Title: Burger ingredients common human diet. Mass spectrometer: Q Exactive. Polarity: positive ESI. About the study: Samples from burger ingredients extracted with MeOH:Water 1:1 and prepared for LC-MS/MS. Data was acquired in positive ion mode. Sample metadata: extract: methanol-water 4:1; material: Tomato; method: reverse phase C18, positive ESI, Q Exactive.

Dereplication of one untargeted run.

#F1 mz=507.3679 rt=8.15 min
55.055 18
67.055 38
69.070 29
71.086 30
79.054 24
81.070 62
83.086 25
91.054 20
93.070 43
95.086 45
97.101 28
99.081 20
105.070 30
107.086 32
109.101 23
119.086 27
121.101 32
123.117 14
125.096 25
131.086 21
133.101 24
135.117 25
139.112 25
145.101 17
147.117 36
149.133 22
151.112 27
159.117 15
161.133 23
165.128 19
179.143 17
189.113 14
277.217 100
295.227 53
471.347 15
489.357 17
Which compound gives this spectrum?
The ion is C30H51O6+. (p = 0.98).
Annotated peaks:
  55.055 C4H7+
  67.055 C5H7+
  69.070 C5H9+
  71.086 C5H11+
  79.054 C6H7+
  81.070 C6H9+
  83.086 C6H11+
  91.054 C7H7+
  93.070 C7H9+
  95.086 C7H11+
  97.101 C7H13+
  99.081 C6H11O+
  105.070 C8H9+
  107.086 C8H11+
  109.101 C8H13+
  119.086 C9H11+
  123.117 C9H15+
  125.096 C8H13O+
  131.086 C10H11+
  135.117 C10H15+
  139.112 C9H15O+
  145.101 C11H13+
  147.117 C11H15+
  149.133 C11H17+
  151.112 C10H15O+
  159.117 C12H15+
  161.133 C12H17+
  165.128 C11H17O+
  179.143 C12H19O+
  189.113 C9H17O4+
  277.217 C18H29O2+
  295.227 C18H31O3+
  471.347 C30H47O4+ loss of 2 H2O
  489.357 C30H49O5+ loss of H2O

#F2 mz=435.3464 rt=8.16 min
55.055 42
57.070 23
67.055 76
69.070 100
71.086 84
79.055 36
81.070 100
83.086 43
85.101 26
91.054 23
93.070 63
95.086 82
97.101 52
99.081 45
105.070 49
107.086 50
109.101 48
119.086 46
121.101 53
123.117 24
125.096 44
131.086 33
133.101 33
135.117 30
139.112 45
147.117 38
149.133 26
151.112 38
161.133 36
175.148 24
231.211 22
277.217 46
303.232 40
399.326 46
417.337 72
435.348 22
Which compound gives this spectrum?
The ion is C27H47O4+. (p = 0.97).
Annotated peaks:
  55.055 C4H7+
  57.070 C4H9+
  67.055 C5H7+
  69.070 C5H9+
  71.086 C5H11+
  79.055 C6H7+
  81.070 C6H9+
  83.086 C6H11+
  85.101 C6H13+
  91.054 C7H7+
  93.070 C7H9+
  95.086 C7H11+
  97.101 C7H13+
  99.081 C6H11O+
  105.070 C8H9+
  107.086 C8H11+
  109.101 C8H13+
  119.086 C9H11+
  123.117 C9H15+
  125.096 C8H13O+
  131.086 C10H11+
  135.117 C10H15+
  139.112 C9H15O+
  147.117 C11H15+
  149.133 C11H17+
  151.112 C10H15O+
  161.133 C12H17+
  175.148 C13H19+
  231.211 C17H27+
  277.217 C18H29O2+
  303.232 C20H31O2+
  399.326 C27H43O2+ loss of 2 H2O
  417.337 C27H45O3+ loss of H2O
  435.348 precursor

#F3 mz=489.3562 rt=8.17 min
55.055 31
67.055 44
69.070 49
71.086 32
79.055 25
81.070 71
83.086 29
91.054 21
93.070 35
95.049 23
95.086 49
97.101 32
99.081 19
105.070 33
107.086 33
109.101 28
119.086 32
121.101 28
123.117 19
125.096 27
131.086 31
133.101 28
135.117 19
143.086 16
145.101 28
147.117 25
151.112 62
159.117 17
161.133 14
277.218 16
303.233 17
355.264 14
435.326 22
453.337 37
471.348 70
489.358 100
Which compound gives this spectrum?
The ion is C30H49O5+. (p = 0.99).
Annotated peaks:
  55.055 C4H7+
  67.055 C5H7+
  69.070 C5H9+
  71.086 C5H11+
  79.055 C6H7+
  81.070 C6H9+
  83.086 C6H11+
  91.054 C7H7+
  93.070 C7H9+
  95.049 C6H7O+
  95.086 C7H11+
  97.101 C7H13+
  99.081 C6H11O+
  105.070 C8H9+
  107.086 C8H11+
  109.101 C8H13+
  119.086 C9H11+
  123.117 C9H15+
  125.096 C8H13O+
  131.086 C10H11+
  135.117 C10H15+
  143.086 C11H11+
  145.101 C11H13+
  147.117 C11H15+
  151.112 C10H15O+
  159.117 C12H15+
  161.133 C12H17+
  303.233 C20H31O2+
  355.264 C24H35O2+
  435.326 C30H43O2+ loss of 3 H2O
  453.337 C30H45O3+ loss of 2 H2O
  471.348 C30H47O4+ loss of H2O
  489.358 precursor

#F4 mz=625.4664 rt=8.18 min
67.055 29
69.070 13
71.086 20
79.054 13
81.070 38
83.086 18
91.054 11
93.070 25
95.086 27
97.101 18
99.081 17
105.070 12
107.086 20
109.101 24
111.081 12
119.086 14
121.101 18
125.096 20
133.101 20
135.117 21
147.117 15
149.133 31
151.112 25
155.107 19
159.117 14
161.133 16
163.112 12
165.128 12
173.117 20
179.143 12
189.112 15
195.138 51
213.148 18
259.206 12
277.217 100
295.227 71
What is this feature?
The ion is C36H65O8+. (p = 0.96).
Annotated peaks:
  67.055 C5H7+
  69.070 C5H9+
  71.086 C5H11+
  79.054 C6H7+
  81.070 C6H9+
  83.086 C6H11+
  91.054 C7H7+
  93.070 C7H9+
  95.086 C7H11+
  97.101 C7H13+
  99.081 C6H11O+
  105.070 C8H9+
  107.086 C8H11+
  109.101 C8H13+
  111.081 C7H11O+
  119.086 C9H11+
  125.096 C8H13O+
  135.117 C10H15+
  147.117 C11H15+
  149.133 C11H17+
  151.112 C10H15O+
  155.107 C9H15O2+
  159.117 C12H15+
  161.133 C12H17+
  163.112 C11H15O+
  165.128 C11H17O+
  173.117 C9H17O3+
  179.143 C12H19O+
  189.112 C9H17O4+
  195.138 C12H19O2+
  213.148 C12H21O3+
  259.206 C18H27O+
  277.217 C18H29O2+
  295.227 C18H31O3+

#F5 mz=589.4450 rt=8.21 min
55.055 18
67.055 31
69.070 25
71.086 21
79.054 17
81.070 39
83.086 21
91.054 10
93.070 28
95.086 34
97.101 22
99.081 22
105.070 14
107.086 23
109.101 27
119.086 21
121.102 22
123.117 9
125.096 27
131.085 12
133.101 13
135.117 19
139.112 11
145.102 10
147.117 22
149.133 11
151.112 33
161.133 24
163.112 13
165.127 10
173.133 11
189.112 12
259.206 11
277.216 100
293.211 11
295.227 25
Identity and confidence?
The ion is C36H61O6+. (p = 0.99).
Annotated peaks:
  55.055 C4H7+
  67.055 C5H7+
  69.070 C5H9+
  71.086 C5H11+
  79.054 C6H7+
  81.070 C6H9+
  83.086 C6H11+
  91.054 C7H7+
  93.070 C7H9+
  95.086 C7H11+
  97.101 C7H13+
  99.081 C6H11O+
  105.070 C8H9+
  107.086 C8H11+
  109.101 C8H13+
  119.086 C9H11+
  123.117 C9H15+
  125.096 C8H13O+
  131.085 C10H11+
  135.117 C10H15+
  139.112 C9H15O+
  145.102 C11H13+
  147.117 C11H15+
  149.133 C11H17+
  151.112 C10H15O+
  161.133 C12H17+
  163.112 C11H15O+
  165.127 C11H17O+
  173.133 C13H17+
  189.112 C9H17O4+
  259.206 C18H27O+
  277.216 C18H29O2+
  293.211 C18H29O3+
  295.227 C18H31O3+

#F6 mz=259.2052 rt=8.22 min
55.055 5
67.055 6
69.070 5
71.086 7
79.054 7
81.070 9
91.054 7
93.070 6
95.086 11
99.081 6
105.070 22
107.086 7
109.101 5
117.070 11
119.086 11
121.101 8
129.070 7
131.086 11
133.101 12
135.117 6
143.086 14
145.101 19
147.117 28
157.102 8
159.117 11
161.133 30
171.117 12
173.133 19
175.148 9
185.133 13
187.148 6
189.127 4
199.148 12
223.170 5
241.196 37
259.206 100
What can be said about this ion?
The ion is C18H27O+. Class: Fatty Acyls. (p = 1.00).
Annotated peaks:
  55.055 C4H7+
  67.055 C5H7+
  69.070 C5H9+
  71.086 C5H11+
  79.054 C6H7+
  81.070 C6H9+
  91.054 C7H7+
  93.070 C7H9+
  95.086 C7H11+
  99.081 C6H11O+
  105.070 C8H9+
  107.086 C8H11+
  109.101 C8H13+
  117.070 C9H9+
  119.086 C9H11+
  129.070 C10H9+
  131.086 C10H11+
  135.117 C10H15+
  143.086 C11H11+
  145.101 C11H13+
  147.117 C11H15+
  157.102 C12H13+
  159.117 C12H15+
  161.133 C12H17+ loss of C6H10O
  171.117 C13H15+ loss of C5H12O
  173.133 C13H17+ loss of C5H10O
  175.148 C13H19+ loss of C5H8O
  185.133 C14H17+ loss of C4H10O
  187.148 C14H19+ loss of C4H8O
  189.127 C13H17O+ loss of C5H10
  199.148 C15H19+ loss of C3H8O
  241.196 C18H25+ loss of H2O
  259.206 precursor

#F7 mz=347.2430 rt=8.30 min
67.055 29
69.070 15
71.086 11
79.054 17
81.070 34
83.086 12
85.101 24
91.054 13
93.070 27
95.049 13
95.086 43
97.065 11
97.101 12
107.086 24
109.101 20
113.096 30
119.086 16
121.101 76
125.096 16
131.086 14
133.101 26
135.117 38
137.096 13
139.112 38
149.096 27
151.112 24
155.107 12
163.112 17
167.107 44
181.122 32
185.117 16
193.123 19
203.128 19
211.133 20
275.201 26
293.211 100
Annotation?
Likely formula C18H34O6 ([M+H]+, ion C18H35O6+). Class: Fatty Acyls. (p = 0.97).
Annotated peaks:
  67.055 C5H7+
  69.070 C5H9+
  71.086 C5H11+
  79.054 C6H7+
  81.070 C6H9+
  83.086 C6H11+
  85.101 C6H13+
  91.054 C7H7+
  93.070 C7H9+
  95.049 C6H7O+
  95.086 C7H11+
  97.065 C6H9O+
  97.101 C7H13+
  107.086 C8H11+
  109.101 C8H13+
  113.096 C7H13O+
  119.086 C9H11+
  125.096 C8H13O+
  131.086 C10H11+
  135.117 C10H15+
  137.096 C9H13O+
  139.112 C9H15O+
  149.096 C10H13O+
  151.112 C10H15O+
  155.107 C9H15O2+
  163.112 C11H15O+
  167.107 C10H15O2+
  181.122 C11H17O2+
  185.117 C10H17O3+
  203.128 C10H19O4+
  275.201 C18H27O2+ loss of H8O4
  293.211 C18H29O3+ loss of 3 H2O

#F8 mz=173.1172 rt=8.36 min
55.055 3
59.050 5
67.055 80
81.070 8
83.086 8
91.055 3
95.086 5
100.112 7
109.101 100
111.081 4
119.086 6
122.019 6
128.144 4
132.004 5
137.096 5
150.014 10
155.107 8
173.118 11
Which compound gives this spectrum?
The ion is C9H17O3+. (p = 1.00).
Annotated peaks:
  59.050 C3H7O+
  67.055 C5H7+
  81.070 C6H9+ loss of C3H8O3
  83.086 C6H11+ loss of C3H6O3
  95.086 C7H11+ loss of C2H6O3
  109.101 C8H13+ loss of CH2O2 + H2O
  119.086 C9H11+ loss of 3 H2O
  137.096 C9H13O+ loss of 2 H2O
  155.107 C9H15O2+ loss of H2O
  173.118 precursor

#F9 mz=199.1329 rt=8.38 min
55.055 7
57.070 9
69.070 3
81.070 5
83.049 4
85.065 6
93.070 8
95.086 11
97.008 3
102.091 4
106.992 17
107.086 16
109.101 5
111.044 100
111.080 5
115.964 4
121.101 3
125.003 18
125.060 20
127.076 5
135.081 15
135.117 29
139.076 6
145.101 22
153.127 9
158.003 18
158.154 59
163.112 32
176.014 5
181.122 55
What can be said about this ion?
Likely formula C11H18O3 ([M+H]+, ion C11H19O3+). (p = 0.94).
Annotated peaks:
  55.055 C4H7+
  57.070 C4H9+
  81.070 C6H9+
  83.049 C5H7O+
  85.065 C5H9O+
  93.070 C7H9+
  95.086 C7H11+
  107.086 C8H11+ loss of C3H8O3
  109.101 C8H13+ loss of C3H6O3
  111.044 C6H7O2+ loss of C5H12O
  111.080 C7H11O+ loss of C4H8O2
  125.060 C7H9O2+ loss of C4H10O
  127.076 C7H11O2+ loss of C4H8O
  135.081 C9H11O+ loss of C2H8O2
  135.117 C10H15+ loss of CH2O2 + H2O
  139.076 C8H11O2+ loss of C3H8O
  145.101 C11H13+ loss of 3 H2O
  153.127 C10H17O+ loss of CH2O2
  163.112 C11H15O+ loss of 2 H2O
  181.122 C11H17O2+ loss of H2O

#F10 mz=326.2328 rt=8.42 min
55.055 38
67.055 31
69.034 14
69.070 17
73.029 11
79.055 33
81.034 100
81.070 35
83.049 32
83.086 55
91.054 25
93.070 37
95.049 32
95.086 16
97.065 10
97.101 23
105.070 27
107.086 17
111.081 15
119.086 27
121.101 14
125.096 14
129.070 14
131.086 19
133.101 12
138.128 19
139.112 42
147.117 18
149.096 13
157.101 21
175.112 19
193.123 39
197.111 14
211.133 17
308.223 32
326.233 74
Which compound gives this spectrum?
Best ion formula, uncertain: C18H32NO4+. (p = 0.80).
Annotated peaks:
  55.055 C4H7+
  67.055 C5H7+
  69.034 C4H5O+
  69.070 C5H9+
  73.029 C3H5O2+
  79.055 C6H7+
  81.034 C5H5O+
  81.070 C6H9+
  83.049 C5H7O+
  83.086 C6H11+
  91.054 C7H7+
  93.070 C7H9+
  95.049 C6H7O+
  95.086 C7H11+
  97.065 C6H9O+
  97.101 C7H13+
  105.070 C8H9+
  107.086 C8H11+
  111.081 C7H11O+
  119.086 C9H11+
  125.096 C8H13O+
  129.070 C10H9+
  131.086 C10H11+
  138.128 C9H16N+
  139.112 C9H15O+
  147.117 C11H15+
  149.096 C10H13O+
  157.101 C12H13+
  175.112 C12H15O+
  193.123 C12H17O2+
  211.133 C12H19O3+
  308.223 C18H30NO3+ loss of H2O
  326.233 precursor

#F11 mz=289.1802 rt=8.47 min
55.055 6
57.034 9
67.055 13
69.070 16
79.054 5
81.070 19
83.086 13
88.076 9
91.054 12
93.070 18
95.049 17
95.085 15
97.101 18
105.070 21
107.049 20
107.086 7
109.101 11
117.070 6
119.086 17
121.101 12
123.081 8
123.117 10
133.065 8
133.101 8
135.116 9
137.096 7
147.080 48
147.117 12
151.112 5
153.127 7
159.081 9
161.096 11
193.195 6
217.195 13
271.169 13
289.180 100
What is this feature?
The ion is C18H25O3+. (p = 0.99).
Annotated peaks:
  55.055 C4H7+
  57.034 C3H5O+
  67.055 C5H7+
  69.070 C5H9+
  79.054 C6H7+
  81.070 C6H9+
  83.086 C6H11+
  91.054 C7H7+
  93.070 C7H9+
  95.049 C6H7O+
  95.085 C7H11+
  97.101 C7H13+
  105.070 C8H9+
  107.049 C7H7O+
  107.086 C8H11+
  109.101 C8H13+
  117.070 C9H9+
  119.086 C9H11+
  123.081 C8H11O+
  123.117 C9H15+
  133.065 C9H9O+
  135.116 C10H15+
  137.096 C9H13O+
  147.080 C10H11O+
  147.117 C11H15+
  151.112 C10H15O+
  153.127 C10H17O+
  159.081 C11H11O+
  161.096 C11H13O+
  217.195 C16H25+ loss of C2O3
  271.169 C18H23O2+ loss of H2O
  289.180 precursor

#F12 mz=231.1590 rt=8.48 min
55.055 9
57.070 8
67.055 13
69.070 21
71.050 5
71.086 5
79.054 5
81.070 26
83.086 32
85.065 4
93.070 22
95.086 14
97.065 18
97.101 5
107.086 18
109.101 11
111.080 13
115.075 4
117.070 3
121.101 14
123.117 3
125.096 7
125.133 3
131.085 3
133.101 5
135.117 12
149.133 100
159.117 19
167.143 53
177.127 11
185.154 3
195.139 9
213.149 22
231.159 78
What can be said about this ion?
Likely formula C12H22O4 ([M+H]+, ion C12H23O4+). Class: Fatty Acyls. (p = 0.97).
Possible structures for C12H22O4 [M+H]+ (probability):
  Dodecanedioic acid, O=C(O)CCCCCCCCCCC(=O)O: 0.39
  none of these: 0.61
Annotated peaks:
  55.055 C4H7+
  57.070 C4H9+
  67.055 C5H7+
  69.070 C5H9+
  71.050 C4H7O+
  71.086 C5H11+
  79.054 C6H7+
  81.070 C6H9+
  83.086 C6H11+
  85.065 C5H9O+
  93.070 C7H9+
  95.086 C7H11+
  97.065 C6H9O+
  97.101 C7H13+
  107.086 C8H11+
  109.101 C8H13+
  111.080 C7H11O+
  115.075 C6H11O2+
  125.096 C8H13O+
  135.117 C10H15+ loss of C2H8O4
  149.133 C11H17+ loss of CH6O4
  159.117 C12H15+ loss of H8O4
  167.143 C11H19O+ loss of CH2O2 + H2O
  177.127 C12H17O+ loss of 3 H2O
  195.139 C12H19O2+ loss of 2 H2O
  213.149 C12H21O3+ loss of H2O
  231.159 precursor

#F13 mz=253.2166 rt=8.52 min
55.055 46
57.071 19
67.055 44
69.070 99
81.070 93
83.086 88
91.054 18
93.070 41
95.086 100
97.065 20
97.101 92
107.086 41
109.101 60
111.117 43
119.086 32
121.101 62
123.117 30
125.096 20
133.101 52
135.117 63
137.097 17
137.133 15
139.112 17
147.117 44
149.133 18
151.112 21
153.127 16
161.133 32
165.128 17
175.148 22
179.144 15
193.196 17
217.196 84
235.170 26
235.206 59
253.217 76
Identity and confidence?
The ion is C16H29O2+. Class: Fatty Acyls. (p = 1.00).
Annotated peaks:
  55.055 C4H7+
  57.071 C4H9+
  67.055 C5H7+
  69.070 C5H9+
  81.070 C6H9+
  83.086 C6H11+
  91.054 C7H7+
  93.070 C7H9+
  95.086 C7H11+
  97.065 C6H9O+
  97.101 C7H13+
  107.086 C8H11+
  109.101 C8H13+
  111.117 C8H15+
  119.086 C9H11+
  123.117 C9H15+
  125.096 C8H13O+
  135.117 C10H15+
  137.097 C9H13O+
  137.133 C10H17+
  139.112 C9H15O+
  149.133 C11H17+
  151.112 C10H15O+
  153.127 C10H17O+
  165.128 C11H17O+ loss of C5H12O
  175.148 C13H19+ loss of C3H10O2
  179.144 C12H19O+ loss of C4H10O
  193.196 C14H25+ loss of C2H4O2
  217.196 C16H25+ loss of 2 H2O
  235.206 C16H27O+ loss of H2O
  253.217 precursor

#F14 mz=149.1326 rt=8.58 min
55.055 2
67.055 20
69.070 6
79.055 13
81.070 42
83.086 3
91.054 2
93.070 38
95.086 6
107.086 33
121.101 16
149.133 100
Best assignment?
The ion is C11H17+. (p = 1.00).
Annotated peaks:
  55.055 C4H7+ loss of C7H10
  67.055 C5H7+ loss of C6H10
  69.070 C5H9+ loss of C6H8
  79.055 C6H7+ loss of C5H10
  81.070 C6H9+ loss of C5H8
  83.086 C6H11+ loss of C5H6
  91.054 C7H7+ loss of C4H10
  93.070 C7H9+ loss of C4H8
  95.086 C7H11+ loss of C4H6
  107.086 C8H11+ loss of C3H6
  149.133 precursor

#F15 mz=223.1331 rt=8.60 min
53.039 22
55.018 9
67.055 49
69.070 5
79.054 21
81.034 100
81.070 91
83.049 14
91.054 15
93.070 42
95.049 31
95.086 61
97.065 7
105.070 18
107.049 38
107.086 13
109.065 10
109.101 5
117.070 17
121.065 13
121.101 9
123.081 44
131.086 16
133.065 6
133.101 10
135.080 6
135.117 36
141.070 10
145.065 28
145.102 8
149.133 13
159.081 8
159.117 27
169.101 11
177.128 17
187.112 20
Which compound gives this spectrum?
The ion is C13H19O3+. (p = 1.00).
Annotated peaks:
  53.039 C4H5+
  55.018 C3H3O+
  67.055 C5H7+
  69.070 C5H9+
  79.054 C6H7+
  81.034 C5H5O+
  81.070 C6H9+
  83.049 C5H7O+
  91.054 C7H7+
  93.070 C7H9+
  95.049 C6H7O+
  95.086 C7H11+
  97.065 C6H9O+
  105.070 C8H9+
  107.049 C7H7O+
  107.086 C8H11+
  109.065 C7H9O+
  109.101 C8H13+
  117.070 C9H9+
  121.065 C8H9O+
  123.081 C8H11O+
  131.086 C10H11+ loss of C3H8O3
  133.065 C9H9O+ loss of C4H10O2
  135.080 C9H11O+ loss of C4H8O2
  135.117 C10H15+ loss of C3H4O3
  141.070 C11H9+ loss of C2H10O3
  145.065 C10H9O+ loss of C3H10O2
  145.102 C11H13+ loss of C2H6O3
  149.133 C11H17+ loss of C2H2O3
  159.081 C11H11O+ loss of C2H8O2
  159.117 C12H15+ loss of CH2O2 + H2O
  169.101 C13H13+ loss of 3 H2O
  177.128 C12H17O+ loss of CH2O2
  187.112 C13H15O+ loss of 2 H2O

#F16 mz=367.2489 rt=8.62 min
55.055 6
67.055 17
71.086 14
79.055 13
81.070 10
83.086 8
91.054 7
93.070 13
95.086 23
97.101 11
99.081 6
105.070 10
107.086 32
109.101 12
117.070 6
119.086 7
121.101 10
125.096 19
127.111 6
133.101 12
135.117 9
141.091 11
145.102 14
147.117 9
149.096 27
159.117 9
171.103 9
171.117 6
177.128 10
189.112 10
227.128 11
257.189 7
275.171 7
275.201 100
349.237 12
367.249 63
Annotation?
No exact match. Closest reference: FA 18:2;O3 ([M+H-H2O]+ 311.2217), shifted by +56.0262 (+C3H4O). That gives C21H35O5+. Treat the relationship as a lead only.
Annotated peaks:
  55.055 C4H7+
  67.055 C5H7+
  79.055 C6H7+
  81.070 C6H9+
  83.086 C6H11+
  91.054 C7H7+
  93.070 C7H9+
  95.086 C7H11+
  97.101 C7H13+
  105.070 C8H9+
  107.086 C8H11+
  109.101 C8H13+
  117.070 C9H9+
  119.086 C9H11+
  125.096 C8H13O+
  135.117 C10H15+
  145.102 C11H13+
  147.117 C11H15+
  149.096 C10H13O+
  159.117 C12H15+
  171.117 C13H15+
  177.128 C12H17O+
  257.189 C18H25O+
  275.201 C18H27O2+ loss of C3H8O3
  349.237 C21H33O4+ loss of H2O
  367.249 precursor

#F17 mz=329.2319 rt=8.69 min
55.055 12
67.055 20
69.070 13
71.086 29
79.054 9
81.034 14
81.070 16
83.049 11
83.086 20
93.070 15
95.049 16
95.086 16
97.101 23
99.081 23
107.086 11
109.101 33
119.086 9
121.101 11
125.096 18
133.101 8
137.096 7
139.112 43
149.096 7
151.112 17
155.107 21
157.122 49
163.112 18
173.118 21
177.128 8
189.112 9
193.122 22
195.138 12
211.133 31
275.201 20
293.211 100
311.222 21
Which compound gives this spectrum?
The ion is C18H33O5+. (p = 1.00).
Annotated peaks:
  55.055 C4H7+
  67.055 C5H7+
  69.070 C5H9+
  71.086 C5H11+
  79.054 C6H7+
  81.034 C5H5O+
  81.070 C6H9+
  83.049 C5H7O+
  83.086 C6H11+
  93.070 C7H9+
  95.049 C6H7O+
  95.086 C7H11+
  97.101 C7H13+
  99.081 C6H11O+
  107.086 C8H11+
  109.101 C8H13+
  119.086 C9H11+
  125.096 C8H13O+
  137.096 C9H13O+
  139.112 C9H15O+
  149.096 C10H13O+
  151.112 C10H15O+
  155.107 C9H15O2+
  157.122 C9H17O2+
  163.112 C11H15O+
  173.118 C9H17O3+
  177.128 C12H17O+
  189.112 C9H17O4+
  195.138 C12H19O2+
  211.133 C12H19O3+
  275.201 C18H27O2+ loss of 3 H2O
  293.211 C18H29O3+ loss of 2 H2O
  311.222 C18H31O4+ loss of H2O

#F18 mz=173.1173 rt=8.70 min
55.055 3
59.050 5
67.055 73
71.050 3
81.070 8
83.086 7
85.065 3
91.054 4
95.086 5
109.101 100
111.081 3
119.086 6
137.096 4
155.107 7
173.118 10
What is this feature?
The ion is C9H17O3+. (p = 1.00).
Annotated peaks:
  59.050 C3H7O+
  67.055 C5H7+
  81.070 C6H9+ loss of C3H8O3
  83.086 C6H11+ loss of C3H6O3
  95.086 C7H11+ loss of C2H6O3
  109.101 C8H13+ loss of CH2O2 + H2O
  119.086 C9H11+ loss of 3 H2O
  137.096 C9H13O+ loss of 2 H2O
  155.107 C9H15O2+ loss of H2O
  173.118 precursor
